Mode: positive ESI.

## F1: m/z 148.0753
148.0754=100 "C9H10NO+ precursor"
106.0650=25 "C7H8N+ (loss of C2H2O)"
130.0648=12 "C9H8N+ (loss of H2O)"
120.0805=9 "C8H10N+ (loss of CO)"
120.0444=6 "C7H6NO+ (loss of C2H4)"
84.0444=5 "C4H6NO+ (loss of C5H4)"
92.0494=4 "C6H6N+ (loss of C3H4O)"
103.0541=4 "C8H7+ (loss of CH3NO)"
130.0285=4
94.0650=3 "C6H8N+ (loss of C3H2O)"
102.0547=2
133.0518=2
97.0074=2
130.0856=1
Best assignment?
Composition C9H10NO+; not identified further. Likely class: Quinolines and derivatives. Estimated probability 1.00. tR 70 s.

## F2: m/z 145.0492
99.0439=100 "C5H7O2+ (loss of CH2O2)"
71.0491=33 "C4H7O+ (loss of C2H2O3)"
127.0387=24 "C6H7O3+ (loss of H2O)"
145.0493=19 "C6H9O4+ precursor"
81.0334=9 "C5H5O+ (loss of CH2O2 + H2O)"
53.0388=8 "C4H5+ (loss of C2H4O4)"
121.9660=7
85.0283=6 "C4H5O2+ (loss of C2H4O2)"
55.0180=6 "C3H3O+ (loss of C3H6O3)"
57.0337=5 "C3H5O+ (loss of C3H4O3)"
62.9290=3
122.0192=3
What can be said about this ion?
Composition C6H9O4+; not identified further. Estimated probability 1.00. tR 75 s.

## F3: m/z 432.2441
74.0599=100 "C3H8NO+"
230.1132=84 "C9H16N3O4+"
119.0813=58 "C4H11N2O2+"
86.0963=37 "C5H12N+"
84.0443=27 "C4H6NO+"
110.0711=25 "C5H8N3+"
195.0761=20 "C9H11N2O3+"
343.1973=18 "C15H27N4O5+ (loss of C3H7NO2)"
56.0497=14 "C3H6N+"
101.0707=9 "C4H9N2O+"
203.1383=7 "C9H19N2O3+"
69.0335=7 "C4H5O+"
72.0808=7 "C4H10N+"
84.0807=7 "C5H10N+"
Which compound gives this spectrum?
C18H34N5O7+; most likely C18H33N5O7 as [M+H]+. No structure assigned. Estimated probability 0.98. tR 75 s.

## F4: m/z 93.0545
57.0337=100 "C3H5O+ (loss of 2 H2O)"
91.0541=18
60.9578=15
53.0389=10
75.0440=7 "C3H7O2+ (loss of H2O)"
56.9649=7
Which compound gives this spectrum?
C3H9O3+; most likely C3H8O3 as [M+H]+. No structure assigned. Likely class: Organooxygen compounds. Estimated probability 1.00. tR 76 s.
Ranked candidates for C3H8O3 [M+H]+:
  62% Glycerol, OCC(O)CO
  38% other

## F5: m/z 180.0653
120.0805=100
108.0441=67 "C6H6NO+ (loss of C3H4O2)"
152.0703=44 "C8H10NO2+ (loss of CO)"
84.0806=34
72.0807=27
134.0598=27 "C8H8NO+ (loss of CH2O2)"
180.0647=24 "C9H10NO3+ precursor"
106.0650=19 "C7H8N+ (loss of C2H2O3)"
80.0493=10 "C5H6N+"
79.0541=9 "C6H7+"
121.0646=8 "C8H9O+ (loss of CHNO2)"
162.0908=8
129.1019=6
105.0333=6 "C7H5O+ (loss of C2H5NO2)"
What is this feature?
Composition C9H10NO3+; not identified further. Estimated probability 1.00. tR 77 s.
Ranked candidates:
  4% alapyridaine, CC(C(=O)[O-])[n+]1cc(O)ccc1CO as [M+H-H2O]+
  4% 2-[2-formyl-5-(hydroxymethyl)pyrrol-1-yl]propanoic acid, CC(C(=O)O)n1c(C=O)ccc1CO as [M+H-H2O]+ (in silico)
  3% CC1C(=O)OCc2ccc(C=O)n21 as [M+H]+
  89% other

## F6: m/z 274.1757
86.0962=100 "C5H12N+"
144.0653=70 "C6H10NO3+"
161.0917=68 "C6H13N2O3+"
115.0864=51 "C5H11N2O+"
84.0442=43 "C4H6NO+"
143.0813=41 "C6H11N2O2+"
274.1755=29 "C12H24N3O4+ precursor"
132.1017=28 "C6H14NO2+"
203.1386=12
257.1489=10 "C12H21N2O4+ (loss of NH3)"
116.0704=5
84.0807=4 "C5H10N+"
131.1177=3
Best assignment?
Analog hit: isoleucyl-lysine | CCC(C)C(N)C(=O)NC(CCCCN)C(=O)O | [M+H]+ | delta +13.9793 | +O -H2. Formula C12H23N3O4, [M+H]+. Treat the relationship as a lead only. tR 78 s.

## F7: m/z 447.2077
102.0548=100 "C4H8NO2+"
247.1281=89 "C10H19N2O5+"
86.0962=85
173.0917=71 "C7H13N2O3+"
201.0866=63 "C8H13N2O4+"
84.0442=57 "C4H6NO+"
316.1130=39 "C12H18N3O7+"
132.1016=35 "C6H14NO2+"
155.0811=29 "C7H11N2O2+"
201.1230=24
72.0807=22
88.0391=20 "C3H6NO2+"
144.0808=18
166.0862=12 "C9H12NO2+"
What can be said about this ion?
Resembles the [M+H]+ spectrum of Epitalon (CC(N)C(=O)NC(CCC(=O)O)C(=O)NC(CC(=O)O)C(=O)NCC(=O)O, m/z 391.1460); the precursor differs by +C4H8. Ion C18H31N4O9+, neutral C18H30N4O9. The formula is firmer than the structure. tR 78 s.

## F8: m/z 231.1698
86.0962=100 "C5H12N+"
72.0807=90 "C4H10N+"
231.1698=15 "C11H23N2O3+ precursor"
55.0544=9 "C4H7+"
185.1645=4 "C10H21N2O+ (loss of CH2O2)"
132.1016=4 "C6H14NO2+ (loss of C5H9NO)"
118.0859=3
Annotation?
C11H22N2O3, seen as [M+H]+. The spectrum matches ValylIsoleucine, N(C(=O)C(N)C(C)C)C(C(=O)O)C(C)CC (MSI level 2). Ambiguous: Leucylvaline (CC(C)CC(N)C(=O)NC(C(=O)O)C(C)C) fits too. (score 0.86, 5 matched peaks). tR 79 s.

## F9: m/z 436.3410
149.0230=100 "C8H5O3+"
120.0806=22
71.0855=14 "C5H11+"
57.0701=13 "C4H9+"
86.0962=12
167.0335=12 "C8H7O4+"
84.0806=10
84.0442=10
72.0807=9
70.0651=9
129.1021=6
110.0714=3
What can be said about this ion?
Composition C26H46NO4+; not identified further. Likely class: Benzene and substituted derivatives. Estimated probability 0.99. tR 79 s.

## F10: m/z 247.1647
86.0962=100 "C5H12N+"
134.0809=52 "C5H12NO3+"
116.0704=20 "C5H10NO2+"
120.0806=18 "C8H10N+"
72.0807=16 "C4H10N+"
74.0600=15 "C3H8NO+"
56.0497=11 "C3H6N+"
229.1546=10 "C11H21N2O3+ (loss of H2O)"
247.1678=9
84.0807=8 "C5H10N+"
85.0282=8 "C4H5O2+"
144.0652=7 "C6H10NO3+"
56.9649=7
228.9676=6
What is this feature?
C11H23N2O4+; most likely C11H22N2O4 as [M+H]+. No structure assigned. Likely class: Carboxylic acids and derivatives. Estimated probability 0.98. tR 82 s.

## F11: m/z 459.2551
186.0870=100 "C7H12N3O3+"
86.0962=89 "C5H12N+"
299.1707=58 "C13H23N4O4+"
84.0442=55 "C4H6NO+"
141.0656=43 "C6H9N2O2+"
169.0604=39 "C7H9N2O3+"
370.2074=26 "C16H28N5O5+ (loss of C3H7NO2)"
129.0656=24 "C5H9N2O2+"
83.0602=23 "C4H7N2+"
128.0816=19 "C5H10N3O+"
441.2442=17 "C19H33N6O6+ (loss of H2O)"
311.1342=15 "C13H19N4O5+"
185.1280=15 "C9H17N2O2+"
240.0975=13 "C10H14N3O4+"
What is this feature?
C19H35N6O7+; most likely C19H34N6O7 as [M+H]+. No structure assigned. Likely class: Polypeptides. Estimated probability 0.97. tR 83 s.
Ranked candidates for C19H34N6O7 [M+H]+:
  16% CC(C)CC(NC(=O)C(CC(N)=O)NC(=O)C(C)N)C(=O)NC(C)C(=O)NC(C)C(=O)O (in silico)
  84% other

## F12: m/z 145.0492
99.0439=100 "C5H7O2+ (loss of CH2O2)"
71.0490=29 "C4H7O+ (loss of C2H2O3)"
127.0386=22 "C6H7O3+ (loss of H2O)"
145.0493=18 "C6H9O4+ precursor"
81.0334=10 "C5H5O+ (loss of CH2O2 + H2O)"
53.0388=8 "C4H5+ (loss of C2H4O4)"
121.9658=7
85.0283=5 "C4H5O2+ (loss of C2H4O2)"
57.0337=4 "C3H5O+ (loss of C3H4O3)"
55.0180=4 "C3H3O+ (loss of C3H6O3)"
62.9291=4
Identity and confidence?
Composition C6H9O4+; not identified further. Estimated probability 1.00. tR 85 s.

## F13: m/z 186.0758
126.0548=100 "C6H8NO2+ (loss of C2H4O2)"
114.0547=91 "C5H8NO2+ (loss of C3H4O2)"
85.0283=78 "C4H5O2+"
186.0758=58 "C8H12NO4+ precursor"
84.0442=57 "C4H6NO+"
140.0704=55 "C7H10NO2+ (loss of CH2O2)"
115.9539=37
84.9596=31
112.0755=25 "C6H10NO+ (loss of C2H2O3)"
144.0652=23 "C6H10NO3+ (loss of C2H2O)"
140.1068=21
98.0598=20 "C5H8NO+ (loss of C3H4O3)"
70.0650=20 "C4H8N+"
84.0807=19 "C5H10N+"
Best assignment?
Composition C8H12NO4+; not identified further. Estimated probability 1.00. tR 86 s.

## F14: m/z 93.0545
57.0337=100 "C3H5O+ (loss of 2 H2O)"
60.9578=20
91.0540=20
75.0439=9 "C3H7O2+ (loss of H2O)"
53.0388=9
56.9649=5
What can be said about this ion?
C3H9O3+; most likely C3H8O3 as [M+H]+. No structure assigned. Likely class: Organooxygen compounds. Estimated probability 1.00. tR 86 s.
Ranked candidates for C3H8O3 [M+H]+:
  62% Glycerol, OCC(O)CO
  38% other

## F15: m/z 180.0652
120.0805=100
108.0441=59 "C6H6NO+ (loss of C3H4O2)"
152.0703=43 "C8H10NO2+ (loss of CO)"
84.0806=33
72.0807=26
134.0598=24 "C8H8NO+ (loss of CH2O2)"
180.0646=21 "C9H10NO3+ precursor"
106.0649=17 "C7H8N+ (loss of C2H2O3)"
80.0493=9 "C5H6N+"
105.0333=7 "C7H5O+ (loss of C2H5NO2)"
79.0542=6 "C6H7+"
121.0646=6 "C8H9O+ (loss of CHNO2)"
162.0907=6
55.0545=6 "C4H7+"
Identity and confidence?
Composition C9H10NO3+; not identified further. Estimated probability 0.97. tR 88 s.
Ranked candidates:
  7% 2-[2-formyl-5-(hydroxymethyl)pyrrol-1-yl]propanoic acid, CC(C(=O)O)n1c(C=O)ccc1CO as [M+H-H2O]+ (in silico)
  7% Adrenochrome, CN1CC(O)C2=CC(=O)C(=O)C=C21 as [M+H]+
  86% other

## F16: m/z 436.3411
149.0231=100 "C8H5O3+"
120.0805=22
167.0338=15 "C8H7O4+"
71.0854=13 "C5H11+"
86.0962=9
70.0651=9
84.0806=8
72.0807=8
57.0700=7 "C4H9+"
84.0443=6
276.1340=4
Which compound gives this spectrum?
Composition C26H46NO4+; not identified further. Likely class: Benzene and substituted derivatives. Estimated probability 0.99. tR 91 s.

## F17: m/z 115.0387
87.0439=100 "C4H7O2+ (loss of CO)"
115.0388=88 "C5H7O3+ precursor"
59.0493=72 "C3H7O+ (loss of C2O2)"
69.0335=24 "C4H5O+ (loss of CH2O2)"
69.0698=12
97.0282=9 "C5H5O2+ (loss of H2O)"
70.0650=7
55.0181=4 "C3H3O+ (loss of C2H4O2)"
98.0599=4
72.9371=4
73.0284=4 "C3H5O2+ (loss of C2H2O)"
80.0575=4
Identity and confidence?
C5H7O3+; most likely C5H6O3 as [M+H]+. No structure assigned. Estimated probability 0.91. tR 92 s.

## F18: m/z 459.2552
186.0870=100 "C7H12N3O3+"
86.0962=85 "C5H12N+"
299.1707=63 "C13H23N4O4+"
84.0442=61 "C4H6NO+"
141.0656=43 "C6H9N2O2+"
169.0604=40 "C7H9N2O3+"
370.2074=26 "C16H28N5O5+ (loss of C3H7NO2)"
129.0656=25 "C5H9N2O2+"
441.2445=24 "C19H33N6O6+ (loss of H2O)"
128.0815=22 "C5H10N3O+"
83.0602=22 "C4H7N2+"
240.0973=18 "C10H14N3O4+"
311.1341=17 "C13H19N4O5+"
203.1386=16 "C9H19N2O3+"
Identity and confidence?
C19H35N6O7+; most likely C19H34N6O7 as [M+H]+. No structure assigned. Likely class: Polypeptides. Estimated probability 0.96. tR 94 s.
Ranked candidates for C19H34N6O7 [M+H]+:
  16% CC(C)CC(NC(=O)C(CC(N)=O)NC(=O)C(C)N)C(=O)NC(C)C(=O)NC(C)C(=O)O (in silico)
  84% other

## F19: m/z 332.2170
86.0962=100 "C5H12N+"
72.0807=63 "C4H10N+"
185.1645=52 "C10H21N2O+"
213.1593=36 "C11H21N2O2+"
314.2070=6 "C15H28N3O4+ (loss of H2O)"
102.0548=5 "C4H8NO2+"
84.0443=4 "C4H6NO+"
120.0654=4
201.1232=4
55.0545=4
132.1016=4
201.0867=3
219.1333=3
What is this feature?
C15H30N3O5+; most likely C15H29N3O5 as [M+H]+. No structure assigned. Estimated probability 0.99. tR 94 s.
Ranked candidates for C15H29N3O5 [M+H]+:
  9% Leu-Val-Thr, CC(C)CC(N)C(=O)NC(C(=O)NC(C(=O)O)C(C)O)C(C)C
  3% Ile-Val-Thr, CCC(C)C(N)C(=O)NC(C(=O)NC(C(=O)O)C(C)O)C(C)C
  88% other

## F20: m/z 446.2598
72.0807=100 "C4H10N+"
228.1339=37 "C10H18N3O3+"
117.1020=19 "C5H13N2O+"
84.0442=15 "C4H6NO+"
86.0963=14 "C5H12N+"
70.0651=13 "C4H8N+"
211.1072=11 "C10H15N2O3+"
55.0545=7 "C4H7+"
194.0808=6 "C10H12NO3+"
132.1018=5 "C6H14NO2+"
101.0708=5 "C4H9N2O+"
315.1651=5 "C13H23N4O5+"
152.0703=4 "C8H10NO2+"
428.2474=4
Best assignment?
C19H36N5O7+; most likely C19H35N5O7 as [M+H]+. No structure assigned. Estimated probability 0.99. tR 95 s.
Ranked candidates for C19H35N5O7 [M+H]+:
  10% CC(C)CC(NC(=O)C(CO)NC(=O)C(CCC(N)=O)NC(=O)C(N)C(C)C)C(=O)O (in silico)
  5% CCC(C)C(NC(=O)C(CO)NC(=O)C(CCC(N)=O)NC(=O)C(N)C(C)C)C(=O)O (in silico)
  85% other

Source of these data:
Source: Mus musculus
Mass spectrometer: Q Exactive
Material: stomach tissue
Method: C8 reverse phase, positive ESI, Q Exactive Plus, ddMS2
Dataset: Mice GIMap Stomach Positive
